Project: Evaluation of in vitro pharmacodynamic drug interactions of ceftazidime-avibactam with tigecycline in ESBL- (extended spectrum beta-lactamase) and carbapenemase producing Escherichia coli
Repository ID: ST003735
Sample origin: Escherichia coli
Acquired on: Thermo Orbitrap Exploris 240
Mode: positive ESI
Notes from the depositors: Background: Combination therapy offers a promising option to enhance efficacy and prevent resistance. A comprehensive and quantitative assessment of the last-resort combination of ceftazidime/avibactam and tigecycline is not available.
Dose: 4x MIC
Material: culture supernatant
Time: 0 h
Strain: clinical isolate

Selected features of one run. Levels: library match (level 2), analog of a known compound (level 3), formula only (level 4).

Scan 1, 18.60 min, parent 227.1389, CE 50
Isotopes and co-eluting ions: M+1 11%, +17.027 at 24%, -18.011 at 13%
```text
* 181.1338/77% C10H17N2O+
* 153.1384/68% C9H17N2+
* 82.0651/73% C5H8N+
* 70.0649/100% C4H8N+
* 65.9521/30%
```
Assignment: Ion C11H19N2O3+, likely [M+H]+ of C11H18N2O3; structure open. Estimated probability 0.86.

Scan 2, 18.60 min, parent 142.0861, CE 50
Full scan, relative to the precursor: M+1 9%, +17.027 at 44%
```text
* 142.0858/75% C7H12NO2+ (precursor)
* 114.0910/16% C6H12NO+
* 96.0808/46% C6H10N+
* 76.0672/11%
* 70.0650/100% C4H8N+
* 58.9355/12%
```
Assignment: The ion is C7H12NO2+. Estimated probability 1.00.
Candidates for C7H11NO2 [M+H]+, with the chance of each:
  CC1OC(=O)C2CCCN12 18%
  not listed 82%

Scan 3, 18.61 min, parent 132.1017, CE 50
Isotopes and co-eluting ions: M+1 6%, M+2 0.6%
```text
* 86.0963/100% C5H12N+
* 86.0601/5%
* 69.0697/5% C5H9+
* 57.0334/11%
* 44.0494/13% C2H6N+
```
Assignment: Level 3: C6H13NO2 | [M+H]+ | Leucine or isomer | CC(C)CC(N)C(=O)O The spectrum does not separate it from Norleucine (CCCCC(N)C(=O)O).

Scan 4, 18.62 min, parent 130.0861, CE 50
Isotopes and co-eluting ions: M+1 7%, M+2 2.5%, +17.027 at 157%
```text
* 130.0862/23% C6H12NO2+ (precursor)
* 84.0807/100% C5H10N+
* 84.0443/32% C4H6NO+
* 56.0495/4% C3H6N+
```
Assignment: The ion is C6H12NO2+. Estimated probability 1.00.

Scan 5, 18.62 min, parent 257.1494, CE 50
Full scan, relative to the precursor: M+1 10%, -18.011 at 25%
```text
* 210.8596/9%
* 200.2335/7%
* 126.0552/11% C6H8NO2+
* 98.0964/100% C6H12N+
* 98.0598/42% C5H8NO+
* 70.0651/22% C4H8N+
* 62.0023/7% C4N+
```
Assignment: Ion C12H21N2O4+, likely [M+H]+ of C12H20N2O4; structure open. Estimated probability 0.74.
Candidates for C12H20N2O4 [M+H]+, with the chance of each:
  CCC(C)C(NC(=O)CN1CCCC1=O)C(=O)O 10%
  CC(C)CC(NC(=O)C1CCCN1C=O)C(=O)O (in silico) 6%
  CCC(C)C(NC(=O)C1CCCN1C=O)C(=O)O (in silico) 5%
  CC(C)CC(NC(=O)CN1CCCC1=O)C(=O)O 3%
  not listed 76%

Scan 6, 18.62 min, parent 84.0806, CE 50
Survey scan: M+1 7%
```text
* 84.0807/100% C5H10N+ (precursor)
* 56.0494/24% C3H6N+
* 55.0541/4% C4H7+
* 49.0276/3%
* 48.9594/3%
* 42.0336/3% C2H4N+
* 41.0383/4% C3H5+
```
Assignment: The ion is C5H10N+. Estimated probability 0.98.

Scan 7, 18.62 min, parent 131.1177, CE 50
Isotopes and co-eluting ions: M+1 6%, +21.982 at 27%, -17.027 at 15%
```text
* 131.1176/38% C6H15N2O+ (precursor)
* 114.1016/17%
* 114.0914/28% C6H12NO+
* 103.0540/29%
* 86.0963/100% C5H12N+
* 85.0841/63%
* 72.0808/40% C4H10N+
* 69.0699/66% C5H9+
* 58.0287/29% C2H4NO+
* 46.0288/24% CH4NO+
```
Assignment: Ion C6H15N2O+, likely [M+H]+ of C6H14N2O; structure open. Class: Carboxylic acids and derivatives. Estimated probability 0.96.
Candidates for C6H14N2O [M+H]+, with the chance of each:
  N-(5-aminopentyl)formamide, NCCCCCNC=O 45%
  not listed 55%

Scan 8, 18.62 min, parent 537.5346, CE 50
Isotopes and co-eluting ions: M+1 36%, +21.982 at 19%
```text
* 447.1191/6%
* 299.3061/5% C18H39N2O+
* 282.2792/100% C18H36NO+
* 281.2952/12% C18H37N2+
* 142.0289/5%
* 125.8424/6%
```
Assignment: Ion C34H69N2O2+, likely [M+H]+ of C34H68N2O2; structure open. Class: Fatty Acyls. Estimated probability 0.97.
Candidates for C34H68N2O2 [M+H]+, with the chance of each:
  N-[2-(hexadecanoylamino)ethyl]hexadecanamide, CCCCCCCCCCCCCCCC(=O)NCCNC(=O)CCCCCCCCCCCCCCC 55%
  2-hexyl-N-[2-(2-hexyldecanoylamino)ethyl]decanamide, CCCCCCCCC(CCCCCC)C(=O)NCCNC(=O)C(CCCCCC)CCCCCCCC 4%
  not listed 41%

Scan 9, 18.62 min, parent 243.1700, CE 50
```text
* 197.1278/11% C10H17N2O2+
* 98.0964/100% C6H12N+
* 98.0603/34% C5H8NO+
* 86.0965/27% C5H12N+
* 84.0805/67% C5H10N+
* 84.0442/19% C4H6NO+
* 72.8788/11%
* 70.0653/28% C4H8N+
```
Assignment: The ion is C12H23N2O3+. Estimated probability 0.96.

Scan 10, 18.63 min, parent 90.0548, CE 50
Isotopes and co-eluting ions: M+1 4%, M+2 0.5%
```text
* 90.0550/7% C3H8NO2+ (precursor)
* 44.0494/100% C2H6N+
```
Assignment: The ion is C3H8NO2+. Estimated probability 1.00.
Candidates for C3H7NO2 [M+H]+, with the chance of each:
  Alanine, CC(N)C(=O)O 34%
  not listed 66%

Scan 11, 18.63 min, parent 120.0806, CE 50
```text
* 120.0807/100% C8H10N+ (precursor)
* 103.0541/53% C8H7+
* 102.0548/7%
* 93.0697/10% C7H9+
* 91.0541/6% C7H7+
* 84.0441/2%
* 77.0386/4% C6H5+
* 74.0600/39%
* 57.0334/3%
* 56.0494/35% C3H6N+
```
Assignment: The ion is C8H10N+. Possibly formed in the source. Estimated probability 1.00.

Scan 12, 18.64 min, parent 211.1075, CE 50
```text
* 111.0552/15% C5H7N2O+
* 109.1463/13%
* 98.0600/100% C5H8NO+
* 86.0962/28% C5H12N+
* 84.0808/17% C5H10N+
* 72.0808/22% C4H10N+
* 70.0651/95% C4H8N+
```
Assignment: The ion is C10H15N2O3+. Estimated probability 0.99.
Candidates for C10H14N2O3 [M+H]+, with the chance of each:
  Cyclic-Pro-hyp, O=C1C2CC(O)CN2C(=O)C2CCCN12 11%
  not listed 89%

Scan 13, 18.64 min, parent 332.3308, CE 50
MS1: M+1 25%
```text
* 332.3312/45% C23H42N+ (precursor)
* 240.2684/24% C16H34N+
* 91.0541/100% C7H7+
* 58.0651/43% C3H8N+
```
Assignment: Benzyl-dimethyl-tetradecylammonium, CCCCCCCCCCCCCC[N+](C)(C)Cc1ccccc1 or a close isomer (C23H42N, [M]+). Estimated probability 0.97.
Candidates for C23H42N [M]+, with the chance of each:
  Benzyl-dimethyl-tetradecylammonium, CCCCCCCCCCCCCC[N+](C)(C)Cc1ccccc1 97%
  not listed 3%

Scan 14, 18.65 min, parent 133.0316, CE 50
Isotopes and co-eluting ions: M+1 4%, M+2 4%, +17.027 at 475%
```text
* 133.0311/42% C5H9O2S+ (precursor)
* 94.0523/8%
* 87.0996/38%
* 87.0262/96% C4H7S+
* 86.0963/12%
* 85.0284/13% C4H5O2+
* 61.0106/100% C2H5S+
* 58.9950/12% C2H3S+
* 53.0387/9% C4H5+
* 44.9793/39% CHS+
```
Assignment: Level 4: C5H9O2S+.

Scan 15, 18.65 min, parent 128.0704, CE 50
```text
* 128.0704/40% C6H10NO2+ (precursor)
* 100.0757/17% C5H10NO+
* 86.0602/6% C4H8NO+
* 82.0651/100% C5H8N+
* 70.0650/15% C4H8N+
* 55.0542/23% C4H7+
```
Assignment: The ion is C6H10NO2+. Estimated probability 1.00.
Candidates, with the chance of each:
  O=C(O)C1=NCCCC1 as [M+H]+ 31%
  Isoguvacine, O=C(O)C1=CCNCC1 as [M+H]+ 7%
  O=C(O)C1CCC(O)CN1 as [M+H-H2O]+ 4%
  4-Methylene-proline, C=C1CNC(C(=O)O)C1 as [M+H]+ 4%
  not listed 54%

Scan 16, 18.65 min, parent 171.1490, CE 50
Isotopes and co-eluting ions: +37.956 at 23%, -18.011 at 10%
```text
* 126.0913/31% C7H12NO+
* 89.0712/32% C3H9N2O+
* 84.0446/36% C4H6NO+
* 72.0443/74% C3H6NO+
* 46.0651/100% C2H8N+
* 40.0546/39%
```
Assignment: Ion C9H19N2O+, likely [M+H]+ of C9H18N2O; structure open. Class: Organic carbonic acids and derivatives. Estimated probability 0.96.

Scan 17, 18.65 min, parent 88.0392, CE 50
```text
* 88.0394/53% C3H6NO2+ (precursor)
* 70.0285/40% C3H4NO+
* 43.0542/38%
* 42.0338/100% C2H4N+
```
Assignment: Ion C3H6NO2+, likely [M+H]+ of C3H5NO2; structure open. Estimated probability 0.92.
Candidates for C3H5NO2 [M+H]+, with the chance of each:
  Dehydroalanine, C=C(N)C(=O)O 22%
  aziridine-2-carboxylic acid, O=C(O)C1CN1 4%
  Pyruvamide, CC(=O)C(N)=O 3%
  not listed 71%

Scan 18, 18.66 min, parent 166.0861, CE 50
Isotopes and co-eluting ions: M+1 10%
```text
* 120.0807/100% C8H10N+
* 103.0542/14% C8H7+
```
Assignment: Level 2: Phenylalanine | C9H11NO2 | [M+H]+ | NC(Cc1ccccc1)C(=O)O

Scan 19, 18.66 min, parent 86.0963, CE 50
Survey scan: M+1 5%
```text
* 86.0963/100% C5H12N+ (precursor)
* 69.0698/20% C5H9+
* 69.0335/2%
* 57.0571/3%
* 44.0494/52% C2H6N+
* 43.0542/16% C3H7+
* 42.0337/2% C2H4N+
* 41.0385/16% C3H5+
```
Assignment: The ion is C5H12N+. Possibly formed in the source. Estimated probability 1.00.

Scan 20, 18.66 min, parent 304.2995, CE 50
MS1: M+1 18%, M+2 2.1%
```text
* 304.2995/32% C21H38N+ (precursor)
* 212.2375/24% C14H30N+
* 91.0542/100% C7H7+
* 58.0650/36% C3H8N+
```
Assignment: Benzododecinium, CCCCCCCCCCCC[N+](C)(C)Cc1ccccc1 or a close isomer (C21H38N, [M]+). Estimated probability 0.97.
Candidates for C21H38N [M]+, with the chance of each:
  Benzododecinium, CCCCCCCCCCCC[N+](C)(C)Cc1ccccc1 97%
  not listed 3%

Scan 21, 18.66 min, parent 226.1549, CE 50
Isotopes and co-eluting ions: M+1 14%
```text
* 226.1559/22% C11H20N3O2+ (precursor)
* 209.1277/100% C11H17N2O2+
* 154.0744/23% C7H10N2O2+•
* 125.0709/71% C6H9N2O+
* 84.0807/27% C5H10N+
* 70.0651/67% C4H8N+
```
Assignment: Ion C11H20N3O2+, likely [M+H]+ of C11H19N3O2; structure open. Estimated probability 0.82.
Candidates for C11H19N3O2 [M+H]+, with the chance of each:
  NCCCCC1NC(=O)C2CCCN2C1=O 30%
  not listed 70%

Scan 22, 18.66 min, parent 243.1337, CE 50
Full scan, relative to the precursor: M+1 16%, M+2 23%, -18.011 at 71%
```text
* 197.1287/19% C10H17N2O2+
* 195.9235/14%
* 174.0616/15%
* 98.0967/100% C6H12N+
* 98.0602/30% C5H8NO+
* 86.0962/24% C5H12N+
* 84.0807/74% C5H10N+
* 84.0444/19% C4H6NO+
* 70.0650/19% C4H8N+
* 57.0880/14%
```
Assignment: The ion is C11H19N2O4+. Estimated probability 0.99.

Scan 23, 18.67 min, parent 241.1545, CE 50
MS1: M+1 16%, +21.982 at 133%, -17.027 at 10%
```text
* 195.1487/48% C11H19N2O+
* 180.1237/42%
* 145.0128/37%
* 105.9054/44%
* 86.0967/51% C5H12N+
* 82.0651/100% C5H8N+
* 72.0808/78% C4H10N+
* 70.0651/56% C4H8N+
* 67.0974/37%
* 64.9649/36%
```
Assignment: The ion is C12H21N2O3+. Estimated probability 0.99.

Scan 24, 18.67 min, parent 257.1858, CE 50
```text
* 126.0556/7% C6H8NO2+
* 98.0964/100% C6H12N+
* 98.0599/35% C5H8NO+
* 84.0807/9% C5H10N+
* 70.0651/26% C4H8N+
```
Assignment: The ion is C13H25N2O3+. Estimated probability 0.97.

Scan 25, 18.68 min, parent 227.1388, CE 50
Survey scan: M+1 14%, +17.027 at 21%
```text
* 227.1388/71% C11H19N2O3+ (precursor)
* 210.1313/47%
* 181.1333/89% C10H17N2O+
* 153.1383/53% C9H17N2+
* 82.0649/73% C5H8N+
* 70.0649/100% C4H8N+
* 68.0495/54% C4H6N+
```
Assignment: Ion C11H19N2O3+, likely [M+H]+ of C11H18N2O3; structure open. Estimated probability 0.88.

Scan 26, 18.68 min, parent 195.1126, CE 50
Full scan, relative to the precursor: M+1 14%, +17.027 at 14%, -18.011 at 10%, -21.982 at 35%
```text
* 195.1134/72% C10H15N2O2+ (precursor)
* 110.0722/34%
* 98.0601/99% C5H8NO+
* 70.0651/100% C4H8N+
* 62.0569/29%
```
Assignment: The ion is C10H15N2O2+. Class: Carboxylic acids and derivatives. Estimated probability 0.99.

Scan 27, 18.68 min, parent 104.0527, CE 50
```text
* 87.0441/8%
* 86.0598/8%
* 61.0106/67% C2H5S+
* 58.0651/12% C3H8N+
* 56.0494/100% C3H6N+
* 43.0179/6%
```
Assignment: Ion C4H10NS+, likely [M+H]+ of C4H9NS; structure open. Estimated probability 0.94.
Candidates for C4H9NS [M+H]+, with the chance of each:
  CSCCC=N (in silico) 17%
  1-(methylsulfanylmethyl)aziridine, CSCN1CC1 10%
  N-(methylsulfanylmethyl)ethenamine, C=CNCSC 5%
  not listed 68%

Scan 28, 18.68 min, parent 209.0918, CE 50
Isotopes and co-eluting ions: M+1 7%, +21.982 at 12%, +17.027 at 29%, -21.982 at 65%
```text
* 181.0964/36% C9H13N2O2+
* 134.0980/16%
* 125.0710/18% C6H9N2O+
* 84.0446/38% C4H6NO+
* 79.9977/16%
* 70.0651/100% C4H8N+
```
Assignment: The ion is C10H13N2O3+. Estimated probability 1.00.
Candidates, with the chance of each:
  1,7-diazatricyclo[7.3.0.03,7]dodecane-2,6,8-trione, O=C1C2CCC(=O)N2C(=O)C2CCCN12 as [M+H]+ 21%
  Cyclo(Pro-Glu), O=C(O)CCC1NC(=O)C2CCCN2C1=O as [M+H-H2O]+ 10%
  PyroGlu-Pro, O=C1CCC(C(=O)N2CCCC2C(=O)O)N1 as [M+H-H2O]+ 6%
  not listed 63%

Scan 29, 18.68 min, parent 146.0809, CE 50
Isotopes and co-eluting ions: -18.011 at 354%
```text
* 146.0817/51% C6H12NO3+ (precursor)
* 100.0219/57%
* 94.0878/44%
* 84.0808/45% C5H10N+
* 58.9951/39%
* 57.0336/100% C3H5O+
```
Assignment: The ion is C6H12NO3+. Estimated probability 0.91.

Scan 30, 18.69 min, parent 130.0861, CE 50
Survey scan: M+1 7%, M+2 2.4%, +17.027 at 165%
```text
* 130.0861/23% C6H12NO2+ (precursor)
* 84.0806/100% C5H10N+
* 84.0442/35% C4H6NO+
* 56.0495/6% C3H6N+
```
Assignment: The ion is C6H12NO2+. Possibly formed in the source. Estimated probability 1.00.
